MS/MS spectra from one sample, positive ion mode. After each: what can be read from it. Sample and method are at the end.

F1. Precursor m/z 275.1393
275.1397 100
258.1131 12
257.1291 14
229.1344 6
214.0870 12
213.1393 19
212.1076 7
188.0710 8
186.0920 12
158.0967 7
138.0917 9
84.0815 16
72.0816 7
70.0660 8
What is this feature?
C15H19N2O3+; most likely C15H18N2O3 as [M+H]+. No structure assigned. Estimated probability 0.70. Eluted at 11.2 min.
Annotated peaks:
- m/z 70.0660 C4H8N+
- m/z 72.0816 C4H10N+
- m/z 84.0815 C5H10N+
- m/z 138.0917 C8H12NO+
- m/z 158.0967 C11H12N+
- m/z 186.0920 C12H12NO+ (C3H7NO2 lost)
- m/z 188.0710 C11H10NO2+ (C4H9NO lost)
- m/z 212.1076 C14H14NO+ (CH5NO2 lost)
- m/z 213.1393 C14H17N2+ (CH2O3 lost)
- m/z 214.0870 C13H12NO2+ (C2H7NO lost)
- m/z 229.1344 C14H17N2O+ (CH2O2 lost)
- m/z 257.1291 C15H17N2O2+ (H2O lost)
- m/z 258.1131 C15H16NO3+ (NH3 lost)
- m/z 275.1397 precursor

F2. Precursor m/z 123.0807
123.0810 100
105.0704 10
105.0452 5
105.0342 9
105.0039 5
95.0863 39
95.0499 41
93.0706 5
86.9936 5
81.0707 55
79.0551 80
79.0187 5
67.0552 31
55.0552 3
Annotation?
The ion is C8H11O+. Estimated probability 1.00. Eluted at 11.2 min.
Annotated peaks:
- m/z 67.0552 C5H7+ (C3H4O lost)
- m/z 79.0187 C5H3O+ (C3H8 lost)
- m/z 79.0551 C6H7+ (C2H4O lost)
- m/z 81.0707 C6H9+ (C2H2O lost)
- m/z 93.0706 C7H9+ (CH2O lost)
- m/z 95.0499 C6H7O+ (C2H4 lost)
- m/z 95.0863 C7H11+ (CO lost)
- m/z 105.0704 C8H9+ (H2O lost)
- m/z 123.0810 precursor

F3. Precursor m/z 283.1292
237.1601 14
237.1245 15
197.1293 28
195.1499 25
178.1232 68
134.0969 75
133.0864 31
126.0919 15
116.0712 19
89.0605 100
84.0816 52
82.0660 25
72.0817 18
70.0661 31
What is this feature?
The ion is C13H19N2O5+. Estimated probability 0.98. Eluted at 11.2 min.
Annotated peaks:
- m/z 70.0661 C4H8N+
- m/z 72.0817 C4H10N+
- m/z 82.0660 C5H8N+
- m/z 84.0816 C5H10N+
- m/z 89.0605 C4H9O2+
- m/z 116.0712 C5H10NO2+
- m/z 126.0919 C7H12NO+
- m/z 133.0864 C6H13O3+
- m/z 134.0969 C9H12N+
- m/z 178.1232 C11H16NO+
- m/z 195.1499 C11H19N2O+ (C2O4 lost)
- m/z 197.1293 C10H17N2O2+ (C3H2O3 lost)
- m/z 237.1245 C12H17N2O3+ (CH2O2 lost)

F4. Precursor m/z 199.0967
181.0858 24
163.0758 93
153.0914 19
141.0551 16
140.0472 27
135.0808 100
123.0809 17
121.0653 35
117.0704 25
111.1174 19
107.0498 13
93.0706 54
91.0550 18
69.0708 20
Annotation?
C10H15O4+; most likely C10H14O4 as [M+H]+. No structure assigned. Estimated probability 0.85. Eluted at 11.2 min.
Annotated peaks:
- m/z 69.0708 C5H9+
- m/z 91.0550 C7H7+
- m/z 93.0706 C7H9+
- m/z 107.0498 C7H7O+ (C3H8O3 lost)
- m/z 111.1174 C8H15+ (C2O4 lost)
- m/z 117.0704 C9H9+ (CH6O4 lost)
- m/z 121.0653 C8H9O+ (C2H6O3 lost)
- m/z 123.0809 C8H11O+ (C2H4O3 lost)
- m/z 135.0808 C9H11O+ (CH2O2 + H2O lost)
- m/z 140.0472 C7H8O3+•
- m/z 141.0551 C7H9O3+ (C3H6O lost)
- m/z 153.0914 C9H13O2+ (CH2O2 lost)
- m/z 163.0758 C10H11O2+ (2 H2O lost)

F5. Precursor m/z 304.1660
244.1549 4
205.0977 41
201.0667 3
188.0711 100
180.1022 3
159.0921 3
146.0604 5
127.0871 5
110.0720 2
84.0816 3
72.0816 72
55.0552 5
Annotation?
C16H21N3O3, seen as [M+H]+. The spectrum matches Val-trp, CC(C)C(N)C(=O)NC(Cc1c[nH]c2ccccc12)C(=O)O (MSI level 2). Stereochemistry is not determined. Eluted at 11.3 min.
Annotated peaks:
- m/z 55.0552 C4H7+
- m/z 72.0816 C4H10N+ valine immonium
- m/z 84.0816 C5H10N+
- m/z 110.0720 C5H8N3+
- m/z 127.0871 C6H11N2O+
- m/z 146.0604 C9H8NO+
- m/z 159.0921 C10H11N2+ tryptophan immonium
- m/z 180.1022 C10H14NO2+
- m/z 188.0711 C11H10NO2+ (piece *C(Cc1c[nH]c2ccccc12)C(=O)O)
- m/z 205.0977 C11H13N2O2+ (piece *NC(Cc1c[nH]c2ccccc12)C(=O)O)

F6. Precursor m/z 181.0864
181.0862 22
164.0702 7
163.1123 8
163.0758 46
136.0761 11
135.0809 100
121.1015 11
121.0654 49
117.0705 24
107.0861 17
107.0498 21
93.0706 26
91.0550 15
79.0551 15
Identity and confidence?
The ion is C10H13O3+. Estimated probability 1.00. Co-elutes with F4, which gives this ion as a fragment: possibly formed in the source. Eluted at 11.3 min.
Annotated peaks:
- m/z 79.0551 C6H7+
- m/z 91.0550 C7H7+ (C3H6O3 lost)
- m/z 93.0706 C7H9+ (C3H4O3 lost)
- m/z 107.0498 C7H7O+ (C3H6O2 lost)
- m/z 107.0861 C8H11+ (C2H2O3 lost)
- m/z 117.0705 C9H9+ (CH2O2 + H2O lost)
- m/z 121.0654 C8H9O+ (C2H4O2 lost)
- m/z 135.0809 C9H11O+ (CH2O2 lost)
- m/z 163.0758 C10H11O2+ (H2O lost)
- m/z 181.0862 precursor

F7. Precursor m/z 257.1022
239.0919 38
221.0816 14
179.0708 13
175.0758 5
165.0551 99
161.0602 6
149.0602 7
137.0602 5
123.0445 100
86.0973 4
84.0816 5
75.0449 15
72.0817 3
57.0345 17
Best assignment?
C12H17O6+; most likely C12H16O6 as [M+H]+. No structure assigned. Estimated probability 0.86. Eluted at 11.3 min.
Annotated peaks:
- m/z 57.0345 C3H5O+
- m/z 75.0449 C3H7O2+
- m/z 123.0445 C7H7O2+
- m/z 137.0602 C8H9O2+
- m/z 149.0602 C9H9O2+
- m/z 161.0602 C10H9O2+ (C2H8O4 lost)
- m/z 165.0551 C9H9O3+ (C3H8O3 lost)
- m/z 175.0758 C11H11O2+ (CH6O4 lost)
- m/z 179.0708 C10H11O3+ (C2H6O3 lost)
- m/z 221.0816 C12H13O4+ (2 H2O lost)
- m/z 239.0919 C12H15O5+ (H2O lost)

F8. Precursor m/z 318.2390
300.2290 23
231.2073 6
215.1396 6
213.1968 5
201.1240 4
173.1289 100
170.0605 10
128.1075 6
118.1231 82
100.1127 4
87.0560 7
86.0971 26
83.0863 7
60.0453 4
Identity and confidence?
C15H32N3O4+; most likely C15H31N3O4 as [M+H]+. No structure assigned. Estimated probability 0.87. Eluted at 11.3 min.
Annotated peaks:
- m/z 60.0453 C2H6NO+
- m/z 83.0863 C6H11+
- m/z 86.0971 C5H12N+
- m/z 87.0560 C3H7N2O+
- m/z 100.1127 C6H14N+
- m/z 118.1231 C6H16NO+
- m/z 128.1075 C7H14NO+
- m/z 173.1289 C8H17N2O2+
- m/z 201.1240 C9H17N2O3+
- m/z 213.1968 C12H25N2O+
- m/z 215.1396 C10H19N2O3+
- m/z 231.2073 C12H27N2O2+ (C3H5NO2 lost)
- m/z 300.2290 C15H30N3O3+ (H2O lost)

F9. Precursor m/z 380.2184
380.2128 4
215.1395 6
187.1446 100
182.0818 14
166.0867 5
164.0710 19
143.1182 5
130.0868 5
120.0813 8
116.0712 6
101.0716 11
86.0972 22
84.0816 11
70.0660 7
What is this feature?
C19H30N3O5+; most likely C19H29N3O5 as [M+H]+. No structure assigned. Estimated probability 0.96. Eluted at 11.3 min.
Candidates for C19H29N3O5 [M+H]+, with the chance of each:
- Thr-Ile-Phe, CCC(C)C(NC(=O)C(N)C(C)O)C(=O)NC(Cc1ccccc1)C(=O)O: 44%
- Thr-Leu-Phe, CC(C)CC(NC(=O)C(N)C(C)O)C(=O)NC(Cc1ccccc1)C(=O)O: 7%
- not listed: 49%
Annotated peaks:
- m/z 70.0660 C4H8N+
- m/z 84.0816 C5H10N+
- m/z 86.0972 C5H12N+
- m/z 101.0716 C4H9N2O+
- m/z 116.0712 C5H10NO2+
- m/z 120.0813 C8H10N+
- m/z 130.0868 C6H12NO2+
- m/z 143.1182 C7H15N2O+
- m/z 164.0710 C9H10NO2+
- m/z 166.0867 C9H12NO2+
- m/z 182.0818 C9H12NO3+
- m/z 187.1446 C9H19N2O2+
- m/z 215.1395 C10H19N2O3+

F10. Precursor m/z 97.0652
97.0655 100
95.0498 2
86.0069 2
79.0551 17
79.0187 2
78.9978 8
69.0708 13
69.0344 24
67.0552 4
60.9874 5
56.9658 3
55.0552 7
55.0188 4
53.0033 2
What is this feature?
The ion is C6H9O+. Estimated probability 1.00. Eluted at 11.4 min.
Annotated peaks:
- m/z 53.0033 C3HO+ (C3H8 lost)
- m/z 55.0188 C3H3O+ (C3H6 lost)
- m/z 55.0552 C4H7+ (C2H2O lost)
- m/z 67.0552 C5H7+ (CH2O lost)
- m/z 69.0344 C4H5O+ (C2H4 lost)
- m/z 69.0708 C5H9+ (CO lost)
- m/z 79.0551 C6H7+ (H2O lost)
- m/z 97.0655 precursor

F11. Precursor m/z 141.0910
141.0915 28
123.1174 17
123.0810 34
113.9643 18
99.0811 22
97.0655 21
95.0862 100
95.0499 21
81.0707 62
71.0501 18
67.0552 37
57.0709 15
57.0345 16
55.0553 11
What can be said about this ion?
C8H13O2+; most likely C8H12O2 as [M+H]+. No structure assigned. Estimated probability 0.82. Eluted at 11.4 min.
Annotated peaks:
- m/z 55.0553 C4H7+ (C4H6O2 lost)
- m/z 57.0345 C3H5O+ (C5H8O lost)
- m/z 57.0709 C4H9+ (C4H4O2 lost)
- m/z 67.0552 C5H7+ (C3H6O2 lost)
- m/z 71.0501 C4H7O+ (C4H6O lost)
- m/z 81.0707 C6H9+ (C2H4O2 lost)
- m/z 95.0499 C6H7O+ (C2H6O lost)
- m/z 95.0862 C7H11+ (CH2O2 lost)
- m/z 97.0655 C6H9O+ (C2H4O lost)
- m/z 99.0811 C6H11O+ (C2H2O lost)
- m/z 123.0810 C8H11O+ (H2O lost)
- m/z 141.0915 precursor

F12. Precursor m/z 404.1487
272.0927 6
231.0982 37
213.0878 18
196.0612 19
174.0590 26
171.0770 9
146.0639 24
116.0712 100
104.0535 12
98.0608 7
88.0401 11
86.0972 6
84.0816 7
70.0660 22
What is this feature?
C16H26N3O7S+; most likely C16H25N3O7S as [M+H]+. No structure assigned. Likely class: Carboxylic acids and derivatives. Estimated probability 0.99. Eluted at 11.4 min.
Candidates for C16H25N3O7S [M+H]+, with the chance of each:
- CSCCC(NC(C)=O)C(=O)NC(CC(=O)O)C(=O)N1CCCC1C(=O)O (in silico): 22%
- not listed: 78%
Annotated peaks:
- m/z 70.0660 C4H8N+
- m/z 84.0816 C5H10N+
- m/z 86.0972 C5H12N+
- m/z 88.0401 C3H6NO2+
- m/z 98.0608 C5H8NO+
- m/z 104.0535 C4H10NS+
- m/z 116.0712 C5H10NO2+
- m/z 146.0639 C6H12NOS+
- m/z 171.0770 C7H11N2O3+
- m/z 174.0590 C7H12NO2S+
- m/z 196.0612 C9H10NO4+
- m/z 213.0878 C9H13N2O4+
- m/z 231.0982 C9H15N2O5+

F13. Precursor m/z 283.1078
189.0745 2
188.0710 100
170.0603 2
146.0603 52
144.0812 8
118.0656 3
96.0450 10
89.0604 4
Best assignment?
The ion is C16H15N2O3+. Estimated probability 0.94. Eluted at 11.4 min.
Candidates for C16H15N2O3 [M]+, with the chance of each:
- O=C(O)C(Cc1c[nH]c2ccccc12)[n+]1cccc(O)c1 (in silico): 23%
- not listed: 77%
Annotated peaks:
- m/z 96.0450 C5H6NO+
- m/z 144.0812 C10H10N+
- m/z 146.0603 C9H8NO+
- m/z 188.0710 C11H10NO2+ (C5H5NO lost)

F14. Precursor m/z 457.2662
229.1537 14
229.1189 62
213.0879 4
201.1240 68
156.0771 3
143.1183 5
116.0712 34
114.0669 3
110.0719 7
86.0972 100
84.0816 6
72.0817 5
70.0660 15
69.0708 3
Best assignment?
The ion is C21H37N4O7+. Estimated probability 0.99. Eluted at 11.4 min.
Annotated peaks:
- m/z 70.0660 C4H8N+
- m/z 72.0817 C4H10N+
- m/z 84.0816 C5H10N+
- m/z 86.0972 C5H12N+
- m/z 110.0719 C5H8N3+
- m/z 116.0712 C5H10NO2+
- m/z 143.1183 C7H15N2O+
- m/z 201.1240 C9H17N2O3+
- m/z 213.0879 C9H13N2O4+
- m/z 229.1189 C10H17N2O4+

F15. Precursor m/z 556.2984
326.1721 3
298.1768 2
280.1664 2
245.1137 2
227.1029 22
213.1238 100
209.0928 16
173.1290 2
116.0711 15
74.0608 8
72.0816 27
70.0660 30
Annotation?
The ion is C25H42N5O9+. Estimated probability 0.99. Eluted at 11.4 min.
Annotated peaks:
- m/z 70.0660 C4H8N+
- m/z 72.0816 C4H10N+
- m/z 74.0608 C3H8NO+
- m/z 116.0711 C5H10NO2+
- m/z 209.0928 C10H13N2O3+
- m/z 213.1238 C10H17N2O3+

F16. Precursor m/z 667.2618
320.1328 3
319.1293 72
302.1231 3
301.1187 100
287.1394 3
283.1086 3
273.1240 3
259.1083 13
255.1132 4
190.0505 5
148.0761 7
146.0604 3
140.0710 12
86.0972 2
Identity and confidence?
Unassigned. Eluted at 11.4 min.

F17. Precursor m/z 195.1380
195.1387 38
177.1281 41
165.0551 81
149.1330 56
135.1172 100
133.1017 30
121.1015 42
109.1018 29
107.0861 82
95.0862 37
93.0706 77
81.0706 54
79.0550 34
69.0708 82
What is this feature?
The ion is C12H19O2+. Estimated probability 1.00. Eluted at 11.4 min.
Annotated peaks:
- m/z 69.0708 C5H9+
- m/z 79.0550 C6H7+
- m/z 81.0706 C6H9+
- m/z 93.0706 C7H9+
- m/z 95.0862 C7H11+
- m/z 107.0861 C8H11+ (C4H8O2 lost)
- m/z 109.1018 C8H13+ (C4H6O2 lost)
- m/z 121.1015 C9H13+ (C3H6O2 lost)
- m/z 133.1017 C10H13+ (C2H6O2 lost)
- m/z 135.1172 C10H15+ (C2H4O2 lost)
- m/z 149.1330 C11H17+ (CH2O2 lost)
- m/z 177.1281 C12H17O+ (H2O lost)
- m/z 195.1387 precursor

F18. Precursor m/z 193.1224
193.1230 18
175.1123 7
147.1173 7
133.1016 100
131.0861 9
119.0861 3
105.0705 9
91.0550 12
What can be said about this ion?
The ion is C12H17O2+. Estimated probability 1.00. Eluted at 11.5 min.
Candidates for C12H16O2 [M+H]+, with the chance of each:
- CC(=O)OC1CC2CC1C1CC=CC21: 21%
- C=C(C)C1C=CC2(C)OC(=O)CC2C1: 6%
- not listed: 73%
Annotated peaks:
- m/z 91.0550 C7H7+
- m/z 105.0705 C8H9+ (C4H8O2 lost)
- m/z 131.0861 C10H11+ (C2H6O2 lost)
- m/z 133.1016 C10H13+ (C2H4O2 lost)
- m/z 147.1173 C11H15+ (CH2O2 lost)
- m/z 175.1123 C12H15O+ (H2O lost)
- m/z 193.1230 precursor

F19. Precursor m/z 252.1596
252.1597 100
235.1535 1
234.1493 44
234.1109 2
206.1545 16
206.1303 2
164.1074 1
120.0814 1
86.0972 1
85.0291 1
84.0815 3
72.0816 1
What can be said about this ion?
C14H22NO3+; most likely C14H21NO3 as [M+H]+. No structure assigned. Estimated probability 0.89. Eluted at 11.5 min.
Candidates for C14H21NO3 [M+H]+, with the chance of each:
- CC(C)CC(NCCc1ccc(O)cc1)C(=O)O: 10%
- 8-(5-hydroxy-6-methyl-2-pyridinyl)octanoic acid, Cc1nc(CCCCCCCC(=O)O)ccc1O: 6%
- 2-[(2-hydroxy-2-phenylethyl)amino]-4-methylpentanoic acid, CC(C)CC(NCC(O)c1ccccc1)C(=O)O: 5%
- not listed: 79%
Annotated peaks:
- m/z 84.0815 C5H10N+
- m/z 206.1545 C13H20NO+ (CH2O2 lost)
- m/z 234.1493 C14H20NO2+ (H2O lost)
- m/z 252.1597 precursor

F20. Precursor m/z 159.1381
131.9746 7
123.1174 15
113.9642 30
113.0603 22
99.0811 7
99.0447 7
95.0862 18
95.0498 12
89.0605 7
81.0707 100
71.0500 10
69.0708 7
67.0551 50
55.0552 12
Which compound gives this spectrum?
C9H19O2+; most likely C9H18O2 as [M+H]+. No structure assigned. Estimated probability 0.96. Eluted at 11.5 min.
Annotated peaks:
- m/z 55.0552 C4H7+
- m/z 67.0551 C5H7+ (C4H12O2 lost)
- m/z 69.0708 C5H9+ (C4H10O2 lost)
- m/z 71.0500 C4H7O+ (C5H12O lost)
- m/z 81.0707 C6H9+ (C3H10O2 lost)
- m/z 95.0862 C7H11+ (C2H8O2 lost)
- m/z 99.0811 C6H11O+ (C3H8O lost)
- m/z 123.1174 C9H15+ (2 H2O lost)

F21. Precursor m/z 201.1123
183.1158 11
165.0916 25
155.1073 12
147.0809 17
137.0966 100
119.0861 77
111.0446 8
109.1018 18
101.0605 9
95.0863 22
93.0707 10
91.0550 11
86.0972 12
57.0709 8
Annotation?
Precursor ion composition C10H17O4+; no structure assigned. Eluted at 11.5 min.
Annotated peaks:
- m/z 57.0709 C4H9+
- m/z 91.0550 C7H7+
- m/z 93.0707 C7H9+
- m/z 95.0863 C7H11+
- m/z 101.0605 C5H9O2+
- m/z 109.1018 C8H13+ (C2H4O4 lost)
- m/z 111.0446 C6H7O2+ (C4H10O2 lost)
- m/z 119.0861 C9H11+ (CH6O4 lost)
- m/z 137.0966 C9H13O+ (CH2O2 + H2O lost)
- m/z 147.0809 C10H11O+ (3 H2O lost)
- m/z 155.1073 C9H15O2+ (CH2O2 lost)
- m/z 165.0916 C10H13O2+ (2 H2O lost)

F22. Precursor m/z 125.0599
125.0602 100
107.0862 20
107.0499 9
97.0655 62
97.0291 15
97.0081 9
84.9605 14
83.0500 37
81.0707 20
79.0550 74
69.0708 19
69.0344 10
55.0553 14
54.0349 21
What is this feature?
The ion is C7H9O2+. Estimated probability 1.00. Eluted at 11.5 min.
Annotated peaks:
- m/z 55.0553 C4H7+ (C3H2O2 lost)
- m/z 69.0344 C4H5O+ (C3H4O lost)
- m/z 69.0708 C5H9+ (C2O2 lost)
- m/z 79.0550 C6H7+ (CH2O2 lost)
- m/z 81.0707 C6H9+ (CO2 lost)
- m/z 83.0500 C5H7O+ (C2H2O lost)
- m/z 97.0291 C5H5O2+ (C2H4 lost)
- m/z 97.0655 C6H9O+ (CO lost)
- m/z 107.0499 C7H7O+ (H2O lost)
- m/z 125.0602 precursor

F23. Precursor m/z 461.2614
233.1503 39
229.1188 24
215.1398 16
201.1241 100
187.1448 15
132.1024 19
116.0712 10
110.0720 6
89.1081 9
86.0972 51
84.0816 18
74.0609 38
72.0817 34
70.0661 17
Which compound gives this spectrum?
C20H37N4O8+; most likely C20H36N4O8 as [M+H]+. No structure assigned. Estimated probability 0.97. Eluted at 11.5 min.
Candidates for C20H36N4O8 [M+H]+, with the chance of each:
- CC(C)CC(NC(=O)C(NC(=O)C(NC(=O)C(N)CCC(=O)O)C(C)C)C(C)O)C(=O)O (in silico): 8%
- CCC(C)C(NC(=O)C(NC(=O)C(NC(=O)C(N)CCC(=O)O)C(C)C)C(C)O)C(=O)O (in silico): 3%
- not listed: 89%
Annotated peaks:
- m/z 70.0661 C4H8N+
- m/z 72.0817 C4H10N+
- m/z 74.0609 C3H8NO+
- m/z 84.0816 C5H10N+
- m/z 86.0972 C5H12N+
- m/z 89.1081 C4H13N2+
- m/z 110.0720 C5H8N3+
- m/z 116.0712 C5H10NO2+
- m/z 132.1024 C6H14NO2+
- m/z 187.1448 C9H19N2O2+
- m/z 201.1241 C9H17N2O3+
- m/z 215.1398 C10H19N2O3+
- m/z 229.1188 C10H17N2O4+
- m/z 233.1503 C10H21N2O4+

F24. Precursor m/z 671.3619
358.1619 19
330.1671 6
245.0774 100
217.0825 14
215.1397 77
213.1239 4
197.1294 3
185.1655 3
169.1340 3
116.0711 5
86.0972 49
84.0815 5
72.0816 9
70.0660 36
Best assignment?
The ion is C30H51N6O11+. Estimated probability 0.96. Eluted at 11.6 min.
Annotated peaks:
- m/z 70.0660 C4H8N+
- m/z 72.0816 C4H10N+
- m/z 84.0815 C5H10N+
- m/z 86.0972 C5H12N+
- m/z 116.0711 C5H10NO2+
- m/z 213.1239 C10H17N2O3+
- m/z 215.1397 C10H19N2O3+
- m/z 217.0825 C8H13N2O5+
- m/z 245.0774 C9H13N2O6+
- m/z 330.1671 C14H24N3O6+

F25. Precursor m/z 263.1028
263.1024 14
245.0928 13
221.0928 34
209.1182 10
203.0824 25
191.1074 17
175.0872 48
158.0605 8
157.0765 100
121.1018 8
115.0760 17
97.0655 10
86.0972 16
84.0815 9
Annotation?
C13H15N2O4+; most likely C13H14N2O4 as [M+H]+. No structure assigned. Estimated probability 0.95. Eluted at 11.6 min.
Candidates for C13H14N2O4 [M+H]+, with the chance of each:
- CC(=O)N1C(C(=O)O)CC2(O)c3ccccc3NC12: 15%
- 2-acetamido-3-(2-oxo-1,3-dihydroindol-3-yl)propanoic acid, CC(=O)NC(CC1C(=O)Nc2ccccc21)C(=O)O: 6%
- 2-[acetyl(hydroxy)amino]-3-(1H-indol-3-yl)propanoic acid, CC(=O)N(O)C(Cc1c[nH]c2ccccc12)C(=O)O: 3%
- not listed: 76%
Annotated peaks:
- m/z 84.0815 C5H10N+
- m/z 97.0655 C6H9O+
- m/z 115.0760 C6H11O2+
- m/z 121.1018 C9H13+
- m/z 157.0765 C10H9N2+
- m/z 158.0605 C10H8NO+
- m/z 175.0872 C10H11N2O+ (C3H4O3 lost)
- m/z 191.1074 C12H15O2+ (CN2O2 lost)
- m/z 203.0824 C11H11N2O2+ (C2H4O2 lost)
- m/z 221.0928 C11H13N2O3+ (C2H2O lost)
- m/z 245.0928 C13H13N2O3+ (H2O lost)
- m/z 263.1024 precursor

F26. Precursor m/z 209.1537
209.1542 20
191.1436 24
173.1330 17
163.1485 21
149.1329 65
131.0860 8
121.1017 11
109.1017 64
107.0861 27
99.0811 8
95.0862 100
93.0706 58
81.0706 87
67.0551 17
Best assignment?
The ion is C13H21O2+. Estimated probability 1.00. Eluted at 11.6 min.
Annotated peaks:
- m/z 67.0551 C5H7+
- m/z 81.0706 C6H9+
- m/z 93.0706 C7H9+
- m/z 95.0862 C7H11+
- m/z 99.0811 C6H11O+
- m/z 107.0861 C8H11+
- m/z 109.1017 C8H13+
- m/z 121.1017 C9H13+ (C4H8O2 lost)
- m/z 131.0860 C10H11+ (C3H10O2 lost)
- m/z 149.1329 C11H17+ (C2H4O2 lost)
- m/z 163.1485 C12H19+ (CH2O2 lost)
- m/z 173.1330 C13H17+ (2 H2O lost)
- m/z 191.1436 C13H19O+ (H2O lost)
- m/z 209.1542 precursor

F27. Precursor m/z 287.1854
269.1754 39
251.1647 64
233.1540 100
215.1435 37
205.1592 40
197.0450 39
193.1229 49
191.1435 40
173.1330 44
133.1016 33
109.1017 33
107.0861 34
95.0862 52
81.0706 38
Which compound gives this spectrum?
C15H27O5+; most likely C15H26O5 as [M+H]+. No structure assigned. Estimated probability 0.78. Eluted at 11.6 min.
Annotated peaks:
- m/z 81.0706 C6H9+
- m/z 95.0862 C7H11+
- m/z 107.0861 C8H11+
- m/z 109.1017 C8H13+
- m/z 133.1016 C10H13+
- m/z 173.1330 C13H17+
- m/z 191.1435 C13H19O+ (C2H8O4 lost)
- m/z 193.1229 C12H17O2+ (C3H10O3 lost)
- m/z 205.1592 C14H21O+ (CH6O4 lost)
- m/z 215.1435 C15H19O+ (H8O4 lost)
- m/z 233.1540 C15H21O2+ (3 H2O lost)
- m/z 251.1647 C15H23O3+ (2 H2O lost)
- m/z 269.1754 C15H25O4+ (H2O lost)

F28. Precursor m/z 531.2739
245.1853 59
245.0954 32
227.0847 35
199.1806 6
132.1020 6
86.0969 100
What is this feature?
Unknown. Eluted at 11.6 min.

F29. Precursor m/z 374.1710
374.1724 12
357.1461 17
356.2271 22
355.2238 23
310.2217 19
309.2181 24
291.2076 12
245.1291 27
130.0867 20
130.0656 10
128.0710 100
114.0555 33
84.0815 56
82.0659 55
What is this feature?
C19H24N3O5+; most likely C19H23N3O5 as [M+H]+. No structure assigned. Estimated probability 0.92. Eluted at 11.6 min.
Annotated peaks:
- m/z 82.0659 C5H8N+
- m/z 84.0815 C5H10N+
- m/z 114.0555 C5H8NO2+
- m/z 128.0710 C6H10NO2+
- m/z 130.0656 C9H8N+
- m/z 130.0867 C6H12NO2+
- m/z 245.1291 C14H17N2O2+
- m/z 357.1461 C19H21N2O5+ (NH3 lost)
- m/z 374.1724 precursor

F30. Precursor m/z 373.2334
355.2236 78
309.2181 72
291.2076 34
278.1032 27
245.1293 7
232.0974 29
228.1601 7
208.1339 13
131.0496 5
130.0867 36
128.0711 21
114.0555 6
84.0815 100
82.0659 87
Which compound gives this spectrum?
C18H33N2O6+; most likely C18H32N2O6 as [M+H]+. No structure assigned. Likely class: Carboxylic acids and derivatives. Estimated probability 0.92. Eluted at 11.6 min.
Annotated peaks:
- m/z 82.0659 C5H8N+
- m/z 84.0815 C5H10N+
- m/z 114.0555 C5H8NO2+
- m/z 128.0711 C6H10NO2+
- m/z 130.0867 C6H12NO2+
- m/z 131.0496 C9H7O+
- m/z 208.1339 C12H18NO2+
- m/z 228.1601 C12H22NO3+
- m/z 291.2076 C17H27N2O2+ (CH6O4 lost)
- m/z 309.2181 C17H29N2O3+ (CH2O2 + H2O lost)
- m/z 355.2236 C18H31N2O5+ (H2O lost)

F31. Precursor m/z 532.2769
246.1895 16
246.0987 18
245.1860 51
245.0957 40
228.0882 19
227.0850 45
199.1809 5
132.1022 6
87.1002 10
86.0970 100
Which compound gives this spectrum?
No annotation. Eluted at 11.6 min.

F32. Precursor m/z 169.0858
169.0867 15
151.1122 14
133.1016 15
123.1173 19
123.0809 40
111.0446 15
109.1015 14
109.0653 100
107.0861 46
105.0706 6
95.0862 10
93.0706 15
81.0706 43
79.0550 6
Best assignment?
The ion is C9H13O3+. May be an in-source fragment. Estimated probability 0.99. Eluted at 11.6 min.
Annotated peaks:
- m/z 79.0550 C6H7+ (C3H6O3 lost)
- m/z 81.0706 C6H9+ (C3H4O3 lost)
- m/z 93.0706 C7H9+ (C2H4O3 lost)
- m/z 95.0862 C7H11+ (C2H2O3 lost)
- m/z 105.0706 C8H9+ (CH2O2 + H2O lost)
- m/z 107.0861 C8H11+ (CH2O3 lost)
- m/z 109.0653 C7H9O+ (C2H4O2 lost)
- m/z 111.0446 C6H7O2+ (C3H6O lost)
- m/z 123.0809 C8H11O+ (CH2O2 lost)
- m/z 169.0867 precursor

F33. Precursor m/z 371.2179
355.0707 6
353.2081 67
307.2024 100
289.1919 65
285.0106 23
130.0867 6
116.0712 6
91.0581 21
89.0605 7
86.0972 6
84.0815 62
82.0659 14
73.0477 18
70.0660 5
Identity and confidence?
The ion is C18H31N2O6+. Estimated probability 0.99. Eluted at 11.6 min.
Annotated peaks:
- m/z 70.0660 C4H8N+
- m/z 82.0659 C5H8N+
- m/z 84.0815 C5H10N+
- m/z 86.0972 C5H12N+
- m/z 89.0605 C4H9O2+
- m/z 116.0712 C5H10NO2+
- m/z 130.0867 C6H12NO2+
- m/z 289.1919 C17H25N2O2+ (CH6O4 lost)
- m/z 307.2024 C17H27N2O3+ (CH2O2 + H2O lost)
- m/z 353.2081 C18H29N2O5+ (H2O lost)

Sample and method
Organism or sample type: Mus musculus
MS platform: Q-Exactive
Study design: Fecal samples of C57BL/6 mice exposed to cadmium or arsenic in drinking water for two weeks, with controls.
Method: nanoLC Q-Exactive positive DDA
Strain: C57BL/6
Time: 2 weeks exposure
Material: feces
Medium: drinking water
Study: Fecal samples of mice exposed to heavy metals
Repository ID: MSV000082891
